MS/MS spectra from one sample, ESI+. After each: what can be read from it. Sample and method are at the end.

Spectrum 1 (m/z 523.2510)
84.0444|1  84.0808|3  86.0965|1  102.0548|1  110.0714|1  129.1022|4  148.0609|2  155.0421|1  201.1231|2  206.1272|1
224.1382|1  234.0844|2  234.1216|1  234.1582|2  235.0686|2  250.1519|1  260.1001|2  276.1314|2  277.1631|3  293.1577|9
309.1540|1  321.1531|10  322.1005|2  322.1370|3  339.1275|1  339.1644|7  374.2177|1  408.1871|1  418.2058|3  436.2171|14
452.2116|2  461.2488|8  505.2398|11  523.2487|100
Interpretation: Likely formula C21H36N6O8 ([M+Na]+, ion C21H36N6NaO8+). Estimated probability 0.98. tR 0.6 min.
Peaks: 523.2487: C21H36N6NaO8+ precursor | 505.2398: C21H34N6NaO7+ | 461.2488: C20H34N6NaO5+ | 418.2058: C18H29N5NaO5+ | 201.1231: C9H17N2O3+ | 129.1022: C6H13N2O+ | 110.0714: C5H8N3+ | 102.0548: C4H8NO2+ | 86.0965: C5H12N+ | 84.0808: C5H10N+ | 84.0444: C4H6NO+

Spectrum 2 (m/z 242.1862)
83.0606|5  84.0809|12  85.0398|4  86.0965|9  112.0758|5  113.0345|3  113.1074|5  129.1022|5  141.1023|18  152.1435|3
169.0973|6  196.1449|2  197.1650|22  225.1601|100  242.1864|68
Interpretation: Likely formula C12H23N3O2 ([M+H]+, ion C12H24N3O2+). Estimated probability 0.74. tR 0.6 min.
Peaks: 242.1864: C12H24N3O2+ precursor | 225.1601: C12H21N2O2+ | 197.1650: C11H21N2O+ | 169.0973: C8H13N2O2+ | 141.1023: C7H13N2O+ | 129.1022: C6H13N2O+ | 113.1074: C6H13N2+ | 112.0758: C6H10NO+ | 86.0965: C5H12N+ | 85.0398: C3H5N2O+ | 84.0809: C5H10N+ | 83.0606: C4H7N2+
Possible structures for C12H23N3O2 [M+H]+ (probability): 3-(4-aminobutyl)-6-(2-methylpropyl)piperazine-2,5-dione, CC(C)CC1NC(=O)C(CCCCN)NC1=O, p=0.40 | 3-(4-aminobutyl)-6-[(2S)-butan-2-yl]piperazine-2,5-dione, CCC(C)C1NC(=O)C(CCCCN)NC1=O (in silico), p=0.10 | not listed, p=0.50

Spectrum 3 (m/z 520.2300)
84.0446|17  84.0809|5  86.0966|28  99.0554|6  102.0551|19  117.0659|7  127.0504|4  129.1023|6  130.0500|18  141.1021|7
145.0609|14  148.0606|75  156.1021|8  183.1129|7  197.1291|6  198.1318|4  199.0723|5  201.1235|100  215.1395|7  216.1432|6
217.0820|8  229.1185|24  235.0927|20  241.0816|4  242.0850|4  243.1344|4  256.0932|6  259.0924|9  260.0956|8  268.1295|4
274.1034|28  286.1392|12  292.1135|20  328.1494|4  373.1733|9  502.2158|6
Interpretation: Likely formula C20H33N5O11 ([M+H]+, ion C20H34N5O11+). Estimated probability 1.00. tR 0.6 min.
Peaks: 502.2158: C20H32N5O10+ | 292.1135: C10H18N3O7+ | 286.1392: C12H20N3O5+ | 274.1034: C10H16N3O6+ | 259.0924: C10H15N2O6+ | 256.0932: C10H14N3O5+ | 243.1344: C11H19N2O4+ | 241.0816: C10H13N2O5+ | 235.0927: C8H15N2O6+ | 229.1185: C10H17N2O4+ | 217.0820: C8H13N2O5+ | 215.1395: C10H19N2O3+ | 201.1235: C9H17N2O3+ | 199.0723: C8H11N2O4+ | 197.1291: C10H17N2O2+ | 183.1129: C9H15N2O2+ | 156.1021: C8H14NO2+ | 148.0606: C5H10NO4+ | 145.0609: C5H9N2O3+ | 141.1021: C7H13N2O+ | 130.0500: C5H8NO3+ | 129.1023: C6H13N2O+ | 127.0504: C5H7N2O2+ | 117.0659: C4H9N2O2+ | 102.0551: C4H8NO2+ | 99.0554: C4H7N2O+ | 86.0966: C5H12N+ | 84.0809: C5H10N+ | 84.0446: C4H6NO+
Possible structures for C20H33N5O11 [M+H]+ (probability): CC(C)CC(NC(=O)C(N)CC(=O)O)C(=O)NCC(=O)NC(CO)C(=O)NC(CCC(=O)O)C(=O)O (in silico), p=0.13 | not listed, p=0.87

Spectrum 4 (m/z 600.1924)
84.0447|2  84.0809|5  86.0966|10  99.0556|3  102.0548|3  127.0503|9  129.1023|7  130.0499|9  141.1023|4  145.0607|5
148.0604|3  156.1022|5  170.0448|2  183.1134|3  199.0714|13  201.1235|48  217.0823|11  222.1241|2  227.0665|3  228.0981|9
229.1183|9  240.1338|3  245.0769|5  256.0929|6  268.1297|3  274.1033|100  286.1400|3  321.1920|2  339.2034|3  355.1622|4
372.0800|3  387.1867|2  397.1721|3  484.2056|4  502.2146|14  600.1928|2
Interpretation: Likely formula C20H34N5O14P ([M+H]+, ion C20H35N5O14P+). Class: Polypeptides. Estimated probability 0.97. tR 0.6 min.
Peaks: 600.1928: C20H35N5O14P+ precursor | 502.2146: C20H32N5O10+ | 245.0769: C9H13N2O6+ | 229.1183: C10H17N2O4+ | 201.1235: C9H17N2O3+ | 199.0714: C8H11N2O4+ | 145.0607: C5H9N2O3+ | 130.0499: C5H8NO3+ | 129.1023: C6H13N2O+ | 127.0503: C5H7N2O2+ | 86.0966: C5H12N+ | 84.0809: C5H10N+

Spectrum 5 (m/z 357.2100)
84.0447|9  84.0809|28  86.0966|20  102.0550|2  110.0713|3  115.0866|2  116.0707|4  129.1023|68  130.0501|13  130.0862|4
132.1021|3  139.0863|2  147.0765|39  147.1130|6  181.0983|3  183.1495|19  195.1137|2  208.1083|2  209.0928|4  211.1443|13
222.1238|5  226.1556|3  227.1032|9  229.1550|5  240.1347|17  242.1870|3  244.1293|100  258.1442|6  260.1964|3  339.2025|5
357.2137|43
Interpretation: Likely formula C16H28N4O5 ([M+H]+, ion C16H29N4O5+). Estimated probability 0.98. tR 0.6 min.
Peaks: 357.2137: C16H29N4O5+ precursor | 339.2025: C16H27N4O4+ | 258.1442: C11H20N3O4+ | 244.1293: C10H18N3O4+ | 240.1347: C11H18N3O3+ | 229.1550: C11H21N2O3+ | 227.1032: C10H15N2O4+ | 222.1238: C11H16N3O2+ | 211.1443: C11H19N2O2+ | 183.1495: C10H19N2O+ | 147.1130: C6H15N2O2+ | 147.0765: C5H11N2O3+ | 130.0501: C5H8NO3+ | 129.1023: C6H13N2O+ | 116.0707: C5H10NO2+ | 86.0966: C5H12N+ | 84.0809: C5H10N+ | 84.0447: C4H6NO+

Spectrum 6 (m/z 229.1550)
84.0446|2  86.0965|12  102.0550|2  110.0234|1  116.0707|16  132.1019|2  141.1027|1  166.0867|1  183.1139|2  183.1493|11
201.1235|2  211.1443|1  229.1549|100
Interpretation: Likely formula C11H20N2O3 ([M+H]+, ion C11H21N2O3+). Class: Carboxylic acids and derivatives. Estimated probability 0.93. tR 0.6 min.
Peaks: 229.1549: C11H21N2O3+ precursor | 201.1235: C9H17N2O3+ | 183.1493: C10H19N2O+ | 183.1139: C9H15N2O2+ | 166.0867: C9H12NO2+ | 141.1027: C7H13N2O+ | 132.1019: C6H14NO2+ | 116.0707: C5H10NO2+ | 102.0550: C4H8NO2+ | 86.0965: C5H12N+ | 84.0446: C4H6NO+
Possible structures for C11H20N2O3 [M+H]+ (probability): Leucylproline, CC(C)CC(N)C(=O)N1CCCC1C(=O)O, p=0.05 | Pro-ile, CCC(C)C(NC(=O)C1CCCN1)C(=O)O, p=0.04 | H-Ile-Pro-OH, CCC(C)C(N)C(=O)N1CCCC1C(=O)O, p=0.04 | not listed, p=0.87

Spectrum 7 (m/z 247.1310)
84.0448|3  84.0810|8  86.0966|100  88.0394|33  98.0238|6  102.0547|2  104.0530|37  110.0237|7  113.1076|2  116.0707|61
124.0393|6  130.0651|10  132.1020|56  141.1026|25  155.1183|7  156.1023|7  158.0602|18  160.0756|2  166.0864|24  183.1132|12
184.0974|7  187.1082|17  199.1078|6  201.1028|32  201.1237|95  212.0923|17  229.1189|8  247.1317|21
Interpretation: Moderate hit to aspartylleucine, OC(=O)CC(N)C(=O)NC(CC(C)C)C(=O)O; C10H18N2O5 as [M+H]+. The formula is firmer than the structure. tR 0.6 min.
Peaks: 247.1317: C10H19N2O5+ precursor | 229.1189: C10H17N2O4+ | 212.0923: C10H14NO4+ | 201.1237: C9H17N2O3+ | 187.1082: C8H15N2O3+ | 184.0974: C9H14NO3+ | 183.1132: C9H15N2O2+ | 166.0864: C9H12NO2+ | 156.1023: C8H14NO2+ | 155.1183: C8H15N2O+ | 141.1026: C7H13N2O+ | 132.1020: C6H14NO2+ | 124.0393: C6H6NO2+ | 116.0707: C5H10NO2+ | 113.1076: C6H13N2+ | 110.0237: C5H4NO2+ | 98.0238: C4H4NO2+ | 88.0394: C3H6NO2+ | 86.0966: C5H12N+ | 84.0810: C5H10N+ | 84.0448: C4H6NO+

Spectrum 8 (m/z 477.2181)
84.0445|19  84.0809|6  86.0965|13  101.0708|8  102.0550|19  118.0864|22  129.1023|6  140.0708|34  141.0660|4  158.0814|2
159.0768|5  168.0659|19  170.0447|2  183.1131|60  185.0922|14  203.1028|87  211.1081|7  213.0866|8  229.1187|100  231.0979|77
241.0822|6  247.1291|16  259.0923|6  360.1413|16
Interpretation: Likely formula C19H32N4O10 ([M+H]+, ion C19H33N4O10+). Class: Polypeptides. Estimated probability 0.99. tR 0.6 min.
Peaks: 360.1413: C14H22N3O8+ | 259.0923: C10H15N2O6+ | 247.1291: C10H19N2O5+ | 241.0822: C10H13N2O5+ | 231.0979: C9H15N2O5+ | 229.1187: C10H17N2O4+ | 213.0866: C9H13N2O4+ | 211.1081: C10H15N2O3+ | 203.1028: C8H15N2O4+ | 185.0922: C8H13N2O3+ | 183.1131: C9H15N2O2+ | 168.0659: C8H10NO3+ | 159.0768: C6H11N2O3+ | 140.0708: C7H10NO2+ | 129.1023: C6H13N2O+ | 118.0864: C5H12NO2+ | 102.0550: C4H8NO2+ | 101.0708: C4H9N2O+ | 86.0965: C5H12N+ | 84.0809: C5H10N+ | 84.0445: C4H6NO+
Possible structures for C19H32N4O10 [M+H]+ (probability): CC(C)C(NC(=O)C(CCC(=O)O)NC(=O)C(CCC(=O)O)NC(=O)C(N)C(C)O)C(=O)O (in silico), p=0.16 | not listed, p=0.84

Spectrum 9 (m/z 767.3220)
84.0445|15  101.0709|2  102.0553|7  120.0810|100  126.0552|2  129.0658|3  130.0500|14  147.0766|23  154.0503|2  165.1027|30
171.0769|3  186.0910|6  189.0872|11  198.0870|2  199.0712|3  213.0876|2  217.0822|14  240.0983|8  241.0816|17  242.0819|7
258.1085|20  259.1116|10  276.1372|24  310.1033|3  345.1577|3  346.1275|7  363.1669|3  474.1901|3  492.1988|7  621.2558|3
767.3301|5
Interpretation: Likely formula C32H46N8O14 ([M+H]+, ion C32H47N8O14+). Class: Polypeptides. Estimated probability 0.98. tR 0.6 min.
Peaks: 767.3301: C32H47N8O14+ precursor | 242.0819: C14H12NO3+ | 241.0816: C10H13N2O5+ | 186.0910: C12H12NO+ | 165.1027: C9H13N2O+ | 147.0766: C5H11N2O3+ | 130.0500: C5H8NO3+ | 120.0810: C8H10N+ | 102.0553: C4H8NO2+ | 84.0445: C4H6NO+
Possible structures for C32H46N8O14 [M+H]+ (probability): NC(=O)CCC(NC(=O)C(CCC(=O)O)NC(=O)C(CCC(=O)O)NC(=O)C(CO)NC(=O)C(CCC(N)=O)NC(=O)C(N)Cc1ccccc1)C(=O)O, p=0.49 | not listed, p=0.51

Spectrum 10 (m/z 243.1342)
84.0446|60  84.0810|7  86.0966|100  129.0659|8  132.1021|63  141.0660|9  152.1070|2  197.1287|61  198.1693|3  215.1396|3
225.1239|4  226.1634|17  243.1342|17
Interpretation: Composition C11H19N2O4+; not identified further. Class: Carboxylic acids and derivatives. Estimated probability 1.00. tR 0.7 min.
Peaks: 243.1342: C11H19N2O4+ precursor | 197.1287: C10H17N2O2+ | 141.0660: C6H9N2O2+ | 132.1021: C6H14NO2+ | 129.0659: C5H9N2O2+ | 86.0966: C5H12N+ | 84.0810: C5H10N+ | 84.0446: C4H6NO+

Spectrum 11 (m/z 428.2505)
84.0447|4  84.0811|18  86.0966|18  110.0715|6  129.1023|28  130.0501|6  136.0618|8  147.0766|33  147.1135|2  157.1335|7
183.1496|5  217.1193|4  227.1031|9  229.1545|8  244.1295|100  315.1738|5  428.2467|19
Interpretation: Likely formula C19H33N5O6 ([M+H]+, ion C19H34N5O6+). Estimated probability 0.98. tR 0.7 min.
Peaks: 428.2467: C19H34N5O6+ precursor | 244.1295: C10H18N3O4+ | 229.1545: C11H21N2O3+ | 227.1031: C10H15N2O4+ | 183.1496: C10H19N2O+ | 157.1335: C8H17N2O+ | 147.0766: C5H11N2O3+ | 130.0501: C5H8NO3+ | 129.1023: C6H13N2O+ | 110.0715: C5H8N3+ | 86.0966: C5H12N+ | 84.0811: C5H10N+
Possible structures for C19H33N5O6 [M+H]+ (probability): CCC(C)C(NC(=O)C(C)N)C(=O)N1CCCC1C(=O)NC(CCC(N)=O)C(=O)O (in silico), p=0.07 | CC(C)CC(NC(=O)C(C)N)C(=O)N1CCCC1C(=O)NC(CCC(N)=O)C(=O)O (in silico), p=0.05 | not listed, p=0.88

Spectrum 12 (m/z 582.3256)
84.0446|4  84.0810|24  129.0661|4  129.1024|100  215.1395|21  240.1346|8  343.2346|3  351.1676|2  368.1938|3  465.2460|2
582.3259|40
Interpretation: Composition C26H44N7O8+; not identified further. Estimated probability 0.99. tR 0.8 min.
Peaks: 582.3259: C26H44N7O8+ precursor | 240.1346: C11H18N3O3+ | 215.1395: C10H19N2O3+ | 129.1024: C6H13N2O+ | 129.0661: C5H9N2O2+ | 84.0810: C5H10N+ | 84.0446: C4H6NO+

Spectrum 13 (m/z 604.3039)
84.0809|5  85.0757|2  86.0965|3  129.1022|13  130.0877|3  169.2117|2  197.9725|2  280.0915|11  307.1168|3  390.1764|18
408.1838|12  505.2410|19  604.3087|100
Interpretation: Likely formula C26H43N7O8 ([M+Na]+, ion C26H43N7NaO8+). Class: Polypeptides. Estimated probability 0.95. tR 0.8 min.
Peaks: 604.3087: C26H43N7NaO8+ precursor | 130.0877: C6H12NO2+ | 129.1022: C6H13N2O+ | 86.0965: C5H12N+ | 85.0757: C4H9N2+ | 84.0809: C5H10N+
Possible structures for C26H43N7O8 [M+Na]+ (probability): CC(C)C(NC(=O)C1CCCN1C(=O)C(CCCCN)NC(=O)C(CCC(N)=O)NC(=O)C1CCC(=O)N1)C(=O)O (in silico), p=0.14 | not listed, p=0.86

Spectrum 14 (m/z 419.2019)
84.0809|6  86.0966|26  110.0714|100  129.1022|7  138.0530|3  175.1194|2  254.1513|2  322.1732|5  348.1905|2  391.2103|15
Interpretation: Likely formula C17H28N6O5 ([M+Na]+, ion C17H28N6NaO5+). This ion alone may not settle the call. Estimated probability 0.93. tR 0.8 min.
Peaks: 322.1732: C14H25N3NaO4+ | 129.1022: C6H13N2O+ | 110.0714: C5H8N3+ | 86.0966: C5H12N+ | 84.0809: C5H10N+

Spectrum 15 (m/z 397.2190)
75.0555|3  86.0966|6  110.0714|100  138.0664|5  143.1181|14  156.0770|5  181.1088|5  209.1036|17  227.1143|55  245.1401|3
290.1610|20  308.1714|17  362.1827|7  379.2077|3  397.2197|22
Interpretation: Likely formula C17H28N6O5 ([M+H]+, ion C17H29N6O5+). Class: Polypeptides. Estimated probability 1.00. tR 0.8 min.
Peaks: 397.2197: C17H29N6O5+ precursor | 362.1827: C17H24N5O4+ | 308.1714: C14H22N5O3+ | 290.1610: C14H20N5O2+ | 227.1143: C9H15N4O3+ | 209.1036: C9H13N4O2+ | 181.1088: C8H13N4O+ | 156.0770: C6H10N3O2+ | 143.1181: C7H15N2O+ | 138.0664: C6H8N3O+ | 110.0714: C5H8N3+ | 86.0966: C5H12N+
Possible structures for C17H28N6O5 [M+H]+ (probability): CC(C)CC(NC(=O)CN)C(=O)NC(Cc1cnc[nH]1)C(=O)NC(C)C(=O)O (in silico), p=0.12 | CCC(C)C(NC(=O)CN)C(=O)NC(Cc1cnc[nH]1)C(=O)NC(C)C(=O)O (in silico), p=0.10 | not listed, p=0.78

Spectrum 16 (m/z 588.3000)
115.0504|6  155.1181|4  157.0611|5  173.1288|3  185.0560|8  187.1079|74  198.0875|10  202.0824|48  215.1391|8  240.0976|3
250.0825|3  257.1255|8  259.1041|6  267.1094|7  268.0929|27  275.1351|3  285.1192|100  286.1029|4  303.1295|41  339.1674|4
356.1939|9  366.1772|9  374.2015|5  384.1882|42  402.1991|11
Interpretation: Likely formula C24H41N7O10 ([M+H]+, ion C24H42N7O10+). Estimated probability 0.95. tR 0.8 min.
Peaks: 402.1991: C16H28N5O7+ | 257.1255: C10H17N4O4+ | 215.1391: C10H19N2O3+ | 198.0875: C8H12N3O3+ | 187.1079: C8H15N2O3+ | 157.0611: C6H9N2O3+ | 155.1181: C8H15N2O+ | 115.0504: C4H7N2O2+

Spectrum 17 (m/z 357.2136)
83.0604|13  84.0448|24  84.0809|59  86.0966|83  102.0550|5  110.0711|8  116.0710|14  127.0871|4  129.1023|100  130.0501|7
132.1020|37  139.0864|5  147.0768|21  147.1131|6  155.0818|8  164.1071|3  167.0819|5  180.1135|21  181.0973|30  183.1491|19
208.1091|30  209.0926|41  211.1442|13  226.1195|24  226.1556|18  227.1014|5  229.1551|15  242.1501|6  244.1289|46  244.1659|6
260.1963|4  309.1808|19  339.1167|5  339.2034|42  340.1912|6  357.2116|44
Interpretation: Composition C16H29N4O5+; not identified further. Possibly formed in the source. Estimated probability 1.00. tR 0.9 min.
Peaks: 357.2116: C16H29N4O5+ precursor | 339.2034: C16H27N4O4+ | 244.1659: C11H22N3O3+ | 244.1289: C10H18N3O4+ | 242.1501: C11H20N3O3+ | 229.1551: C11H21N2O3+ | 227.1014: C10H15N2O4+ | 226.1556: C11H20N3O2+ | 226.1195: C10H16N3O3+ | 211.1442: C11H19N2O2+ | 209.0926: C10H13N2O3+ | 208.1091: C10H14N3O2+ | 183.1491: C10H19N2O+ | 181.0973: C9H13N2O2+ | 180.1135: C9H14N3O+ | 167.0819: C8H11N2O2+ | 155.0818: C7H11N2O2+ | 147.1131: C6H15N2O2+ | 147.0768: C5H11N2O3+ | 139.0864: C7H11N2O+ | 132.1020: C6H14NO2+ | 130.0501: C5H8NO3+ | 129.1023: C6H13N2O+ | 116.0710: C5H10NO2+ | 110.0711: C5H8N3+ | 102.0550: C4H8NO2+ | 86.0966: C5H12N+ | 84.0809: C5H10N+ | 84.0448: C4H6NO+ | 83.0604: C4H7N2+

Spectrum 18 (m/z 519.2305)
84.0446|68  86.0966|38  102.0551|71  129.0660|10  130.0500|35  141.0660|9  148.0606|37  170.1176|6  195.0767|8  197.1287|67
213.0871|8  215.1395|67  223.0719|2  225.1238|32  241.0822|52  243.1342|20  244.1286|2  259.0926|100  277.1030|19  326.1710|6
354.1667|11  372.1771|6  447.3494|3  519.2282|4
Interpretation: Likely formula C21H34N4O11 ([M+H]+, ion C21H35N4O11+). Estimated probability 0.99. tR 0.9 min.
Peaks: 519.2282: C21H35N4O11+ precursor | 372.1771: C16H26N3O7+ | 354.1667: C16H24N3O6+ | 326.1710: C15H24N3O5+ | 277.1030: C10H17N2O7+ | 259.0926: C10H15N2O6+ | 243.1342: C11H19N2O4+ | 241.0822: C10H13N2O5+ | 225.1238: C11H17N2O3+ | 215.1395: C10H19N2O3+ | 213.0871: C9H13N2O4+ | 197.1287: C10H17N2O2+ | 195.0767: C9H11N2O3+ | 170.1176: C9H16NO2+ | 148.0606: C5H10NO4+ | 141.0660: C6H9N2O2+ | 130.0500: C5H8NO3+ | 129.0660: C5H9N2O2+ | 102.0551: C4H8NO2+ | 86.0966: C5H12N+ | 84.0446: C4H6NO+
Possible structures for C21H34N4O11 [M+H]+ (probability): CC(C)CC(NC(=O)C(N)CCC(=O)O)C(=O)NC(CCC(=O)O)C(=O)NC(CCC(=O)O)C(=O)O (in silico), p=0.15 | not listed, p=0.85

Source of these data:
Species: Bacillus subtilis
Instrument: Q Exactive
Run details: strain: NCBI 3610; medium: LB; material: whole cells; genotype: wild type
Dataset: Bacilus subtilis fungus interaction II
Repository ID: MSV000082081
